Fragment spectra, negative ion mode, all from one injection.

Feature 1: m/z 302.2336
mz:59.0138 ab:100 C2H3O2-
mz:302.2339 ab:58 C16H32NO4- (precursor)
mz:242.2125 ab:8 C14H28NO2-
mz:151.0036 ab:5
Annotation: Best ion formula, uncertain: C16H32NO4-. (p = 0.80). CE 27.5.

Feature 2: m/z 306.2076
mz:306.2076 ab:100 C18H28NO3- (precursor)
mz:288.1969 ab:27 C18H26NO2-
mz:171.1029 ab:12 C9H15O3-
mz:244.2075 ab:11 C17H26N-
mz:70.0154 ab:8
mz:59.0137 ab:7 C2H3O2-
mz:270.1863 ab:7 C18H24NO-
mz:276.2095 ab:6
mz:168.1031 ab:6 C9H14NO2-
mz:289.2045 ab:6
mz:71.0138 ab:4 C3H3O2-
mz:197.1190 ab:3 C11H17O3-
mz:169.1235 ab:3 C10H17O2-
mz:125.0973 ab:3 C8H13O-
mz:137.0972 ab:3 C9H13O-
mz:211.1340 ab:2 C12H19O3-
mz:174.1293 ab:2 C12H16N-
mz:190.1603 ab:2 C13H20N-
mz:260.1656 ab:2 C16H22NO2-
mz:81.0342 ab:2 C5H5O-
mz:83.0498 ab:2 C5H7O-
mz:183.1599 ab:2
mz:200.1443 ab:2 C14H18N-
mz:70.9794 ab:1
mz:94.0666 ab:1 C6H8N-
Annotation: C18H28NO3-; most likely C18H29NO3 as [M-H]-. No structure assigned. (p = 0.94). CE 27.5.
Ranked candidates for C18H29NO3 [M-H]-: CCC=CCC=CC=CC(CCCCCCCC(=O)O)N=O (in silico), p=7%; 10-nitrooctadeca-9,12,15-trienal, CCC=CCC=CCC(=CCCCCCCCC=O)[N+](=O)[O-], p=5%; 9-nitrooctadeca-9,12,15-trienal, CCC=CCC=CCC=C(CCCCCCCC=O)[N+](=O)[O-], p=4%; other, p=84%

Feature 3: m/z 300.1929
mz:130.0874 ab:100 C6H12NO2-
mz:300.1928 ab:86 C14H26N3O4- (precursor)
mz:199.1816 ab:37 C11H23N2O-
mz:169.0983 ab:20 C8H13N2O2-
mz:73.0407 ab:17 C2H5N2O-
mz:256.2029 ab:17 C13H26N3O2-
mz:143.1192 ab:8 C7H15N2O-
mz:139.0878 ab:6 C7H11N2O-
mz:141.1034 ab:6 C7H13N2O-
Annotation: Composition C14H26N3O4-; not identified further. (p = 1.00). CE 27.5.

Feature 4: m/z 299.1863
mz:299.1862 ab:100 C16H27O5- (precursor)
mz:183.1025 ab:21 C10H15O3-
mz:143.0714 ab:17 C7H11O3-
mz:201.1131 ab:12 C10H17O4-
mz:97.0659 ab:11 C6H9O-
mz:85.0295 ab:9 C4H5O2-
mz:155.1079 ab:5 C9H15O2-
mz:139.1128 ab:4 C9H15O-
mz:137.0971 ab:4 C9H13O-
mz:99.0815 ab:4 C6H11O-
mz:149.0971 ab:3 C10H13O-
mz:57.0345 ab:3 C3H5O-
mz:95.0502 ab:3 C6H7O-
mz:193.0871 ab:3
mz:263.1651 ab:2
mz:59.0137 ab:2 C2H3O2-
mz:69.0346 ab:2 C4H5O-
mz:127.1126 ab:2 C8H15O-
mz:165.0919 ab:2 C10H13O2-
mz:109.0660 ab:2 C7H9O-
mz:281.1761 ab:2 C16H25O4-
mz:181.0865 ab:2
mz:135.0817 ab:1 C9H11O-
mz:125.0607 ab:1 C7H9O2-
mz:211.0979 ab:1 C11H15O4-
mz:71.0139 ab:1 C3H3O2-
mz:219.1746 ab:1
mz:70.9406 ab:1
Annotation: Composition C16H27O5-; not identified further. Class: Fatty Acyls. (p = 1.00). CE 27.5.

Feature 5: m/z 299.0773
mz:137.0245 ab:100 C7H5O3-
mz:59.0138 ab:67 C2H3O2-
mz:299.0771 ab:62 C13H15O8- (precursor)
mz:179.0350 ab:36 C9H7O4-
mz:89.0244 ab:36 C3H5O3-
mz:71.0138 ab:33 C3H3O2-
mz:93.0346 ab:30 C6H5O-
mz:101.0244 ab:17 C4H5O3-
mz:239.0560 ab:15 C11H11O6-
mz:113.0244 ab:14 C5H5O3-
mz:119.0350 ab:12 C4H7O4-
mz:85.0297 ab:8 C4H5O2-
mz:136.0167 ab:7
mz:151.0403 ab:6 C8H7O3-
mz:209.0456 ab:6 C10H9O5-
Annotation: Composition C13H15O8-; not identified further. (p = 1.00). CE 27.5.

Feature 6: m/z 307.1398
mz:59.0138 ab:100 C2H3O2-
mz:307.1396 ab:93 C13H23O8- (precursor)
mz:71.0138 ab:27 C3H3O2-
mz:89.0245 ab:24 C3H5O3-
mz:101.0244 ab:18 C4H5O3-
mz:145.0871 ab:14 C7H13O3-
mz:113.0245 ab:11 C5H5O3-
mz:119.0350 ab:8 C4H7O4-
mz:85.0294 ab:8 C4H5O2-
mz:127.0767 ab:8 C7H11O2-
mz:179.0348 ab:7
mz:98.9559 ab:6
mz:135.0452 ab:6 C8H7O2-
mz:96.9600 ab:5
Annotation: C13H23O8-; most likely C13H24O8 as [M-H]-. No structure assigned. Class: Fatty Acyls. (p = 0.95). CE 27.5.

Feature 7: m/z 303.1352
mz:136.0768 ab:100 C8H10NO-
mz:168.0666 ab:97 C8H10NO3-
mz:122.0612 ab:73 C7H8NO-
mz:303.1350 ab:67 C16H19N2O4- (precursor)
mz:124.0768 ab:55 C7H10NO-
mz:59.0138 ab:37 C2H3O2-
mz:133.0693 ab:32
mz:108.0456 ab:20 C6H6NO-
mz:259.1447 ab:11
mz:216.1389 ab:11
mz:180.0665 ab:9 C9H10NO3-
mz:126.0560 ab:7 C6H8NO2-
mz:243.1134 ab:7
mz:167.0583 ab:7
mz:130.0871 ab:6 C6H12NO2-
mz:96.9603 ab:4
mz:230.1049 ab:4
mz:121.0534 ab:4
mz:285.1241 ab:4
Annotation: C16H19N2O4-; most likely C16H20N2O4 as [M-H]-. No structure assigned. (p = 0.97). CE 27.5.

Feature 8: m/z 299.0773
mz:137.0245 ab:100 C7H5O3-
mz:93.0346 ab:67 C6H5O-
Annotation: C13H15O8-; most likely C13H16O8 as [M-H]-. No structure assigned. (p = 1.00). CE 27.5.
Ranked candidates for C13H16O8 [M-H]-: Benzoic acid + 1O, O-Hex, O=C(O)c1ccc(OC2OC(CO)C(O)C(O)C2O)cc1, p=15%; other, p=85%

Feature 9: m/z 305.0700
mz:96.9601 ab:100 HO4S-
mz:305.0700 ab:65 C12H17O7S- (precursor)
mz:59.0138 ab:40 C2H3O2-
mz:225.1131 ab:22 C12H17O4-
Annotation: C12H17O7S-; most likely C12H18O7S as [M-H]-. No structure assigned. (p = 1.00). CE 27.5.
Ranked candidates for C12H18O7S [M-H]-: Sulfo jasmonate, O=C(O)CC1CCC(=O)C1CC=CCCOS(=O)(=O)O, p=30%; CC(C=CCC1C(=O)CCC1CC(=O)O)OS(=O)(=O)O, p=7%; other, p=63%

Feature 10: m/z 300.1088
mz:138.0561 ab:100 C7H8NO2-
mz:300.1088 ab:14 C13H18NO7- (precursor)
mz:123.0326 ab:7
mz:180.0666 ab:6 C9H10NO3-
Annotation: Composition C13H18NO7-; not identified further. (p = 1.00). CE 27.5.

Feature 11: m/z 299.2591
mz:299.2591 ab:100 C18H35O3- (precursor)
mz:253.2542 ab:4 C17H33O-
mz:119.0503 ab:2
mz:138.0560 ab:1
mz:281.2487 ab:1 C18H33O2-
mz:59.0137 ab:1 C2H3O2-
mz:284.0348 ab:1
mz:145.0296 ab:1
mz:277.2592 ab:1
mz:297.2413 ab:1
Annotation: Composition C18H35O3-; not identified further. Class: Fatty Acyls. (p = 0.99). CE 27.5.

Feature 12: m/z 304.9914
mz:133.0143 ab:100 C4H5O5-
mz:115.0037 ab:48 C4H3O4-
mz:71.0138 ab:16 C3H3O2-
mz:72.9931 ab:8 C2HO3-
mz:89.0244 ab:4 C3H5O3-
Annotation: Ion C6H10O12P-; neutral C6H11O12P, RDBE 2; structure open. CE 27.5.

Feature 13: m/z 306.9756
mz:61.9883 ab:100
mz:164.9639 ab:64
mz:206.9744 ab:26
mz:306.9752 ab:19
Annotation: No confident match or formula. CE 27.5.

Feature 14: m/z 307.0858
mz:96.9601 ab:100 HO4S-
mz:307.0855 ab:68 C12H19O7S- (precursor)
mz:227.1288 ab:20 C12H19O4-
mz:59.0138 ab:19 C2H3O2-
mz:135.0453 ab:8 C8H7O2-
mz:179.0349 ab:7 C9H7O4-
Annotation: C12H19O7S-; most likely C12H20O7S as [M-H]-. No structure assigned. (p = 0.97). CE 27.5.
Ranked candidates for C12H20O7S [M-H]-: 11-sulfooxy-9,10-dihydrojasmonic acid, CC(CCCC1C(=O)CCC1CC(=O)O)OS(=O)(=O)O, p=16%; 12-sulfooxy-9,10-dihydrojasmonic acid, O=C(O)CC1CCC(=O)C1CCCCCOS(=O)(=O)O, p=6%; other, p=78%

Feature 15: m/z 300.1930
mz:130.0874 ab:100 C6H12NO2-
mz:300.1926 ab:87 C14H26N3O4- (precursor)
mz:199.1815 ab:36 C11H23N2O-
mz:169.0983 ab:19 C8H13N2O2-
mz:256.2029 ab:18 C13H26N3O2-
mz:73.0407 ab:17 C2H5N2O-
mz:139.0879 ab:8 C7H11N2O-
mz:143.1191 ab:8 C7H15N2O-
mz:141.1032 ab:5 C7H13N2O-
mz:171.0316 ab:4
Annotation: C14H26N3O4-; most likely C14H27N3O4 as [M-H]-. No structure assigned. (p = 0.98). CE 27.5.

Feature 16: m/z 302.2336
mz:302.2341 ab:100 C16H32NO4- (precursor)
mz:119.0503 ab:41 C8H7O-
mz:284.2230 ab:14 C16H30NO3-
mz:128.1081 ab:13 C7H14NO-
mz:270.0885 ab:11
mz:256.2281 ab:8 C15H30NO2-
mz:238.2172 ab:7
mz:95.0251 ab:6
mz:71.0502 ab:6 C4H7O-
mz:254.2124 ab:6 C15H28NO2-
mz:142.1238 ab:6 C8H16NO-
mz:127.1128 ab:5 C8H15O-
mz:145.0297 ab:4
mz:150.0309 ab:4
mz:57.0346 ab:4 C3H5O-
mz:124.0518 ab:4
mz:198.1858 ab:3
mz:300.2171 ab:3
mz:139.1130 ab:3 C9H15O-
mz:155.1083 ab:3 C9H15O2-
mz:199.0977 ab:2
mz:59.0137 ab:2 C2H3O2-
mz:162.0566 ab:2
mz:120.0540 ab:2
mz:157.1237 ab:2 C9H17O2-
mz:73.0296 ab:2 C3H5O2-
Annotation: Composition C16H32NO4-; not identified further. (p = 0.98). CE 27.5.

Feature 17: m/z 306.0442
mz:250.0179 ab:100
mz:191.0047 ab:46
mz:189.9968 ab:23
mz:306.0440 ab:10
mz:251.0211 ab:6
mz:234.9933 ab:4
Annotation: Unassigned. CE 27.5.

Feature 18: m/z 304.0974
mz:114.0197 ab:100 C4H4NO3-
mz:189.0703 ab:100 C7H13N2O2S-
mz:304.0974 ab:71 C11H18N3O5S- (precursor)
mz:96.0092 ab:70 C4H2NO2-
mz:99.0564 ab:49 C4H7N2O-
mz:70.0298 ab:41 C3H4NO-
mz:96.9602 ab:40 HO4S-
mz:59.0138 ab:36 C2H3O2-
mz:131.0462 ab:35 C4H7N2O3-
mz:71.0139 ab:30 C3H3O2-
mz:141.0671 ab:29 C6H9N2O2-
mz:101.0244 ab:17 C4H5O3-
mz:113.0358 ab:15 C4H5N2O2-
mz:147.0600 ab:14 C5H11N2OS-
mz:58.0298 ab:12 C2H4NO-
mz:225.1135 ab:11 C10H15N3O3-•
mz:286.0865 ab:11
mz:85.0296 ab:10 C4H5O2-
mz:89.0244 ab:9 C3H5O3-
mz:113.0244 ab:8 C5H5O3-
mz:161.0460 ab:8 C6H9O5-
mz:74.0247 ab:8 C2H4NO2-
mz:128.0354 ab:8 C5H6NO3-
mz:73.0295 ab:7 C3H5O2-
mz:143.1192 ab:7 C7H15N2O-
mz:274.1399 ab:7
mz:260.1045 ab:6
mz:103.9203 ab:5
Annotation: Composition C11H18N3O5S-; not identified further. (p = 1.00). CE 27.5.

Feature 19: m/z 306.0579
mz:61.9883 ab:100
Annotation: Level 4: C9H12N3O9-. CE 27.5.

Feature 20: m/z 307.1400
mz:59.0138 ab:100 C2H3O2-
mz:307.1404 ab:8 C13H23O8- (precursor)
mz:96.9602 ab:7
mz:179.0351 ab:6
mz:71.0139 ab:6 C3H3O2-
mz:98.9559 ab:5
mz:89.0245 ab:5 C3H5O3-
mz:101.0245 ab:5 C4H5O3-
mz:135.0454 ab:5 C8H7O2-
Annotation: C13H23O8-; most likely C13H24O8 as [M-H]-. No structure assigned. Class: Fatty Acyls. (p = 0.98). CE 27.5.

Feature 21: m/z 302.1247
mz:128.0354 ab:100 C5H6NO3-
mz:160.0615 ab:51 C6H10NO4-
mz:284.1255 ab:13
mz:99.0088 ab:12 C4H3O3-
mz:270.0980 ab:12
mz:61.9883 ab:11
mz:71.0138 ab:8 C3H3O2-
mz:59.0138 ab:8 C2H3O2-
mz:186.1249 ab:6
mz:98.0249 ab:6 C4H4NO2-
mz:111.0088 ab:5 C5H3O3-
mz:88.0403 ab:4 C3H6NO2-
mz:267.0988 ab:4
Annotation: Best ion formula, uncertain: C13H20NO7-. (p = 0.80). CE 27.5.

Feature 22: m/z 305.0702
mz:96.9601 ab:100 HO4S-
mz:305.0700 ab:74 C12H17O7S- (precursor)
mz:59.0138 ab:39 C2H3O2-
mz:225.1132 ab:25 C12H17O4-
Annotation: C12H17O7S-; most likely C12H18O7S as [M-H]-. No structure assigned. (p = 1.00). CE 27.5.
Ranked candidates for C12H18O7S [M-H]-: Sulfo jasmonate, O=C(O)CC1CCC(=O)C1CC=CCCOS(=O)(=O)O, p=30%; CC(C=CCC1C(=O)CCC1CC(=O)O)OS(=O)(=O)O, p=7%; other, p=63%

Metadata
Source given for the study: Lycium chinense
Instrument: Q Exactive
Dataset: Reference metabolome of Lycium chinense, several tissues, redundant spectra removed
